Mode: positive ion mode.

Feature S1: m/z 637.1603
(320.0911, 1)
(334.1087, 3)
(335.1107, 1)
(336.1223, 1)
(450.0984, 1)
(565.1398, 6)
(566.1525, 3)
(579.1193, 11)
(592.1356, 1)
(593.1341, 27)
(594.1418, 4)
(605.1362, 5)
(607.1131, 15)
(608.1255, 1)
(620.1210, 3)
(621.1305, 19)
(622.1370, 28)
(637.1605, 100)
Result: No annotation. Collision energy 27.5.

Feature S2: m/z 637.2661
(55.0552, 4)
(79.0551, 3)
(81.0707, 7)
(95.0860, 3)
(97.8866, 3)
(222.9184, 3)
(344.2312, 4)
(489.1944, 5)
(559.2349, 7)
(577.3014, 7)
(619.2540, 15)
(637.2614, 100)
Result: No annotation. Collision energy 27.5.

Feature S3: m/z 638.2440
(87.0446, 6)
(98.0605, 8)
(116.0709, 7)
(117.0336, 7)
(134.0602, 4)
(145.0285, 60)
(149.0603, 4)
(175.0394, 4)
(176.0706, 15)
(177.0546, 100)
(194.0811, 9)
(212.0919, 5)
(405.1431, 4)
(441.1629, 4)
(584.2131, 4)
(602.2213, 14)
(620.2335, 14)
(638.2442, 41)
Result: Ion formula C30H40NO14+; adduct and structure open. (p = 0.93). Collision energy 27.5.

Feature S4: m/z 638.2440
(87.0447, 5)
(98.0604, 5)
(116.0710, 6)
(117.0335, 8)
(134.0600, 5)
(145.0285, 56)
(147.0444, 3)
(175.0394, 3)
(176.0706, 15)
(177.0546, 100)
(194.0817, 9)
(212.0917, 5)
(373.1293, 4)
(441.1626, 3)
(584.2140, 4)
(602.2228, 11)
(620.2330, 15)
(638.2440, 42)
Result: Ion formula C30H40NO14+; adduct and structure open. (p = 0.93). Collision energy 27.5.

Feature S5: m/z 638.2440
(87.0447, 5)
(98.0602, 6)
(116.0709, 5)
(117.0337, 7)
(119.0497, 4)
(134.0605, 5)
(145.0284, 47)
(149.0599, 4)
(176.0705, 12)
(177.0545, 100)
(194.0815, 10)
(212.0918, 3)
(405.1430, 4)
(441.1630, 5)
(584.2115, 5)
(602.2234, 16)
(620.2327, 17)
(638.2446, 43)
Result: Ion formula C30H40NO14+; adduct and structure open. (p = 0.93). Collision energy 27.5.

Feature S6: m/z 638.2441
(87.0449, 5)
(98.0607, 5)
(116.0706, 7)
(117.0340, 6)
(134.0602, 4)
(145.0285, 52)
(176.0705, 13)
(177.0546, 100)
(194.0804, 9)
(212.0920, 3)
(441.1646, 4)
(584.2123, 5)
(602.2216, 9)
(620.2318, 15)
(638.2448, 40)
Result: Ion formula C30H40NO14+; adduct and structure open. (p = 0.93). Collision energy 27.5.

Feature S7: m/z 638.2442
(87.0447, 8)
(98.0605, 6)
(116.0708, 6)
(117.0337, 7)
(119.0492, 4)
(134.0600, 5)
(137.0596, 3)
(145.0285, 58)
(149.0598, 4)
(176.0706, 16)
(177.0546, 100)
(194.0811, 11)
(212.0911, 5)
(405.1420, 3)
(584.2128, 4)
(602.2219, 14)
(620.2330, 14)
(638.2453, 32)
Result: Ion formula C30H40NO14+; adduct and structure open. (p = 0.93). Collision energy 27.5.

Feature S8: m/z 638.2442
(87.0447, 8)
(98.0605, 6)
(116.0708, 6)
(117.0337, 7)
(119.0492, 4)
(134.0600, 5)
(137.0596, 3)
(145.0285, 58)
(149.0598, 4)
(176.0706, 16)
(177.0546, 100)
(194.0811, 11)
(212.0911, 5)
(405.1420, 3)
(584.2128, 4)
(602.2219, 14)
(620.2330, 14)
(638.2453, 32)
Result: Ion formula C30H40NO14+; adduct and structure open. (p = 0.93). Collision energy 27.5.

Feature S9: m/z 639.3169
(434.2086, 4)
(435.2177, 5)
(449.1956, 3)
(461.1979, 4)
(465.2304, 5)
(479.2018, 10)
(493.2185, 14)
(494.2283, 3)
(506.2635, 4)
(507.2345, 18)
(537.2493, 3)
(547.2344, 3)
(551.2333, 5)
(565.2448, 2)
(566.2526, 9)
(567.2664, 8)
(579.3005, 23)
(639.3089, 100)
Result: Not annotated. Collision energy 27.5.

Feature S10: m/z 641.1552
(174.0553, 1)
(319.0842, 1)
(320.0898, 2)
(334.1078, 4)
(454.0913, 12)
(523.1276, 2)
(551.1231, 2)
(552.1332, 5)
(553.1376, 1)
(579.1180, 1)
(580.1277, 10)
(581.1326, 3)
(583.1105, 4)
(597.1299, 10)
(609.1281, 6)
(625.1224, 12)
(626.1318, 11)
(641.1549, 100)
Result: Unassigned. Collision energy 27.5.

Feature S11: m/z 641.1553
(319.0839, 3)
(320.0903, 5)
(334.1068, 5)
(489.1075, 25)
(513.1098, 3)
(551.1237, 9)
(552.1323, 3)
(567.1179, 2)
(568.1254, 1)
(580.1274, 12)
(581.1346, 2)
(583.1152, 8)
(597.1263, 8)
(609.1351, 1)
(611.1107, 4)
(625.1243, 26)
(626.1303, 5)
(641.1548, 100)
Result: Not annotated. Collision energy 27.5.

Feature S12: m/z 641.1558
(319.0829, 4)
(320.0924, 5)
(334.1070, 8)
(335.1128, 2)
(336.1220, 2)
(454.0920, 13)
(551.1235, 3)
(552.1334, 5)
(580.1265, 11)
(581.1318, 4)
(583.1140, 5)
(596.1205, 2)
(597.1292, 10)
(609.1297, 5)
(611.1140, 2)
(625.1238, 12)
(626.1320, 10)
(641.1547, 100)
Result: Unassigned. Collision energy 27.5.

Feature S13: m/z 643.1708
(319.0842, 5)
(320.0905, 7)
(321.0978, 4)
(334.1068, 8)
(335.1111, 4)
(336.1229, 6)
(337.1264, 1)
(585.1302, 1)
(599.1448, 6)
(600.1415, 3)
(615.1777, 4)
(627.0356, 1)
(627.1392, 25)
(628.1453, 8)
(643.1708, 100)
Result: Unassigned. Collision energy 27.5.

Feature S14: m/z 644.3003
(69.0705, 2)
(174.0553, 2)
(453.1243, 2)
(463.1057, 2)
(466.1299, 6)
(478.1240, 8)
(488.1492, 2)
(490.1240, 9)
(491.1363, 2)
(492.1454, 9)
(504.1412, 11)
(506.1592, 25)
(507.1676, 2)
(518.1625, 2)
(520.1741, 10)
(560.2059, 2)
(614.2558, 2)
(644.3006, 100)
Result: Not annotated. Collision energy 27.5.

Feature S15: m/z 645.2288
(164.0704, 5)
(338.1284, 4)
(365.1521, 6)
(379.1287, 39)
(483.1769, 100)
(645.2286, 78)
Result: Not annotated. Collision energy 27.5.

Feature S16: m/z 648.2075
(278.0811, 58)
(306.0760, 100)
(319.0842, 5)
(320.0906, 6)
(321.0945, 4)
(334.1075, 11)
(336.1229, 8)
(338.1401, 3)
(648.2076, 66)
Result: Unknown. Collision energy 27.5.

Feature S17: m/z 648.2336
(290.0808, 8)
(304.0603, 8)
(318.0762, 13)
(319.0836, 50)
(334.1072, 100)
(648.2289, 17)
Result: Unknown. Collision energy 27.5.

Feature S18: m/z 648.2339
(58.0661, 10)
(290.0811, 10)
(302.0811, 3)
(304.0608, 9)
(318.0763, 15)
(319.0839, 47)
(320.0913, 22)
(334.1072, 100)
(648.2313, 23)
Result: Unknown. Collision energy 27.5.

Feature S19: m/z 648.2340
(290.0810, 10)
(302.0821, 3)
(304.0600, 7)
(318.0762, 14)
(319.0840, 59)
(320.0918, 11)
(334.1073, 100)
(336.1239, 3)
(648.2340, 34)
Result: Unassigned. Collision energy 27.5.

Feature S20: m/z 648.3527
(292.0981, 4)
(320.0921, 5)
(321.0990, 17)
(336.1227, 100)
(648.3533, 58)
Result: Not annotated. Collision energy 27.5.

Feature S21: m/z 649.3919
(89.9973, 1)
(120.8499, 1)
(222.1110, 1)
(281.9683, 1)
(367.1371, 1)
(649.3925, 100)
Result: Not annotated. Collision energy 27.5.

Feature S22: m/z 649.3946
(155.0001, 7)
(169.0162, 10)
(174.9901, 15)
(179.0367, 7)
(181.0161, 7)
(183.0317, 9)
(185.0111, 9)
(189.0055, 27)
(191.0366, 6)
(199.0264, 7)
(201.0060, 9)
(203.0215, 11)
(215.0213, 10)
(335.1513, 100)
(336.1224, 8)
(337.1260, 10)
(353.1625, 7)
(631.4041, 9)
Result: Not annotated. Collision energy 27.5.

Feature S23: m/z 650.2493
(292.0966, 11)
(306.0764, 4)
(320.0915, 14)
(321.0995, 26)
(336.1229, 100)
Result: Unassigned. Collision energy 27.5.

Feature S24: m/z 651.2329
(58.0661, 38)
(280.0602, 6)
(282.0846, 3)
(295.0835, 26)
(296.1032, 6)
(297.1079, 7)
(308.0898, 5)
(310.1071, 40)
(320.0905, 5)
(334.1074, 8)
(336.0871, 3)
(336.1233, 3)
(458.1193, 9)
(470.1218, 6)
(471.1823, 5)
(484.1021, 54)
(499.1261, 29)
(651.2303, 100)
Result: Not annotated. Collision energy 27.5.

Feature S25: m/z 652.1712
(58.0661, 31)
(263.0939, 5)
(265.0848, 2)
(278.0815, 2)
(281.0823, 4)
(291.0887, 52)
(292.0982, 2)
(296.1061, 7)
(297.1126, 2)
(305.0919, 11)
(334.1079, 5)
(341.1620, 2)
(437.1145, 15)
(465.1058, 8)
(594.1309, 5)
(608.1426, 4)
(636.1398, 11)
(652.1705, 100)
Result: Unassigned. Collision energy 27.5.

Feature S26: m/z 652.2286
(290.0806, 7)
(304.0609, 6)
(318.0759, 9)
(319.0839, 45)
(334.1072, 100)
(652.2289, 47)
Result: Unassigned. Collision energy 27.5.

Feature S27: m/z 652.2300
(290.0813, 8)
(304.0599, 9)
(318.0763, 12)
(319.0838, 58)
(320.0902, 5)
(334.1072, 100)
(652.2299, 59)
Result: No confident match or formula. Collision energy 27.5.

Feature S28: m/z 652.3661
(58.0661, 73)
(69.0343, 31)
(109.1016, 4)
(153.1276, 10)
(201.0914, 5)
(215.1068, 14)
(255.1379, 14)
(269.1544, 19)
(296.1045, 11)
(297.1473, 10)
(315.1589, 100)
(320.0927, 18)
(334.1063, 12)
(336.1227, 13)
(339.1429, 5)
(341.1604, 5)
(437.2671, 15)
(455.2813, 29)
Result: Unknown. Collision energy 27.5.

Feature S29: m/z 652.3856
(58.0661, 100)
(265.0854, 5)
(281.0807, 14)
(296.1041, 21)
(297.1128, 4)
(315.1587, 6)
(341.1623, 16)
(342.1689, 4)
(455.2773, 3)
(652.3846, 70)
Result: No annotation. Collision energy 27.5.

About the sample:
Organism listed for the study: Coptis chinensis
Mass spectrometer: Q Exactive
Project: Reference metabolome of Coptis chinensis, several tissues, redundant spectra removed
